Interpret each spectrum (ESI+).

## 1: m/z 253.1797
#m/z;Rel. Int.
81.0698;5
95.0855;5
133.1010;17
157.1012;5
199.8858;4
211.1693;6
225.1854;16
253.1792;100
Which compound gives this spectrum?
The ion is C15H25O3+. Retention 277 s.
Peak formulas, by exact mass: m/z 253.1792 precursor; m/z 225.1854 C14H25O2+ (loss of CO); m/z 211.1693 C13H23O2+ (loss of C2H2O); m/z 157.1012 C12H13+ (loss of C3H12O3); m/z 133.1010 C10H13+ (loss of C5H12O3); m/z 95.0855 C7H11+ (loss of C8H14O3); m/z 81.0698 C6H9+ (loss of C9H16O3)

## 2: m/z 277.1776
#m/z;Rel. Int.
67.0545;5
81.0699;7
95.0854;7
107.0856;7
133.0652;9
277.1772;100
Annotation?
The ion is C15H26NaO3+. This ion alone may not settle the call. Retention 331 s.
Peak formulas, by exact mass: m/z 277.1772 precursor; m/z 133.0652 C9H9O+ (loss of C6H17NaO2); m/z 107.0856 C8H11+ (loss of C7H15NaO3); m/z 95.0854 C7H11+ (loss of C8H15NaO3); m/z 81.0699 C6H9+ (loss of C9H17NaO3); m/z 67.0545 C5H7+

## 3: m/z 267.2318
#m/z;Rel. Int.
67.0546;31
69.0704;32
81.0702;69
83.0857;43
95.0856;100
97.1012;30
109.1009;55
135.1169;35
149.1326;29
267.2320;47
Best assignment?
The ion is C17H31O2+. Retention 396 s.
Peak formulas, by exact mass: m/z 267.2320 precursor; m/z 149.1326 C11H17+ (loss of C6H14O2); m/z 135.1169 C10H15+ (loss of C7H16O2); m/z 109.1009 C8H13+ (loss of C9H18O2); m/z 97.1012 C7H13+ (loss of C10H18O2); m/z 95.0856 C7H11+ (loss of C10H20O2); m/z 83.0857 C6H11+ (loss of C11H20O2); m/z 81.0702 C6H9+ (loss of C11H22O2); m/z 69.0704 C5H9+ (loss of C12H22O2); m/z 67.0546 C5H7+

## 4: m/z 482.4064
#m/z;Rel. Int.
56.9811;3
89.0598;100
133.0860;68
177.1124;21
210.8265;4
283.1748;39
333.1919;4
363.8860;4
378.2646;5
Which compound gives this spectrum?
Likely formula C25H52O7 ([M+NH4]+, ion C25H56NO7+). Likely class: Organooxygen compounds. Retention 445 s.
Chance of each structure for C25H52O7 [M+NH4]+: 0.28 CCCCCCCCCCCCCOCCOCCOCCOCCOCCOCCO; 0.06 CCCCCCCCCCCC(C)OCCOCCOCCOCCOCCOCCO (in silico); 0.66 something else
Peak formulas, by exact mass: m/z 283.1748 C12H27O7+ (loss of C13H29N)

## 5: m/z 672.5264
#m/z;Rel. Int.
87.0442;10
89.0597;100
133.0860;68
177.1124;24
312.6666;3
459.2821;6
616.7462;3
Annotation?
Likely formula C34H70O11 ([M+NH4]+, ion C34H74NO11+). Likely class: Organooxygen compounds. Retention 460 s.
Chance of each structure for C34H70O11 [M+NH4]+: 0.28 CCCCCCCCCCCCCCOCCOCCOCCOCCOCCOCCOCCOCCOCCOCCO; 0.05 CCCCCCCCCCCCC(C)OCCOCCOCCOCCOCCOCCOCCOCCOCCOCCO (in silico); 0.67 something else
Peak formulas, by exact mass: m/z 177.1124 C8H17O4+; m/z 133.0860 C6H13O3+; m/z 89.0597 C4H9O2+; m/z 87.0442 C4H7O2+

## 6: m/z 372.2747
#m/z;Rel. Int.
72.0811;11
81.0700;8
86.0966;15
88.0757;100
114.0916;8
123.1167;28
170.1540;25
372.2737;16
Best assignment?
Likely formula C20H37NO5 ([M+H]+, ion C20H38NO5+). Retention 238 s.
Peak formulas, by exact mass: m/z 372.2737 precursor; m/z 170.1540 C10H20NO+; m/z 123.1167 C9H15+; m/z 114.0916 C6H12NO+; m/z 88.0757 C4H10NO+; m/z 86.0966 C5H12N+; m/z 81.0700 C6H9+; m/z 72.0811 C4H10N+

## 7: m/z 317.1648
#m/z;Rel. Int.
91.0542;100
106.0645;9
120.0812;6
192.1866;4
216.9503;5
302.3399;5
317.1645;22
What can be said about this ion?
Likely formula C21H20N2O ([M+H]+, ion C21H21N2O+). Retention 367 s.
Chance of each structure for C21H20N2O [M+H]+: 0.48 N,N-dibenzyl-N'-phenylurea, O=C(Nc1ccccc1)N(Cc1ccccc1)Cc1ccccc1; 0.03 O=C(NCc1ccccc1)N(Cc1ccccc1)c1ccccc1; 0.49 something else
Peak formulas, by exact mass: m/z 317.1645 precursor; m/z 120.0812 C8H10N+ (loss of C13H11NO); m/z 106.0645 C7H8N+; m/z 91.0542 C7H7+

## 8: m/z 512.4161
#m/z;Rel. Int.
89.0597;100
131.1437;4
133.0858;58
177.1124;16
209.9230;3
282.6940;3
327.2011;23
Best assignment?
Likely formula C26H54O8 ([M+NH4]+, ion C26H58NO8+). Likely class: Organooxygen compounds. Retention 419 s.
Chance of each structure for C26H54O8 [M+NH4]+: 0.30 Dodecylheptaglycol, CCCCCCCCCCCCOCCOCCOCCOCCOCCOCCOCCO; 0.05 CCCCCCCCCCC(C)OCCOCCOCCOCCOCCOCCOCCO (in silico); 0.65 something else
Peak formulas, by exact mass: m/z 327.2011 C14H31O8+ (loss of C12H27N); m/z 177.1124 C8H17O4+; m/z 133.0858 C6H13O3+; m/z 89.0597 C4H9O2+

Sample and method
Organism or sample type: Homo sapiens
Instrument: Q Exactive
Sampling clock time: 11:15
Method: C18 positive mode Q Exactive
Clinical group: sleep deprivation
Material: blood plasma
Extract: methanol-water (4:1)
Time: Visit1
Project: ONR Primary - Human-Plasma
Tags: GNPS, metabolomics, sleep, humans
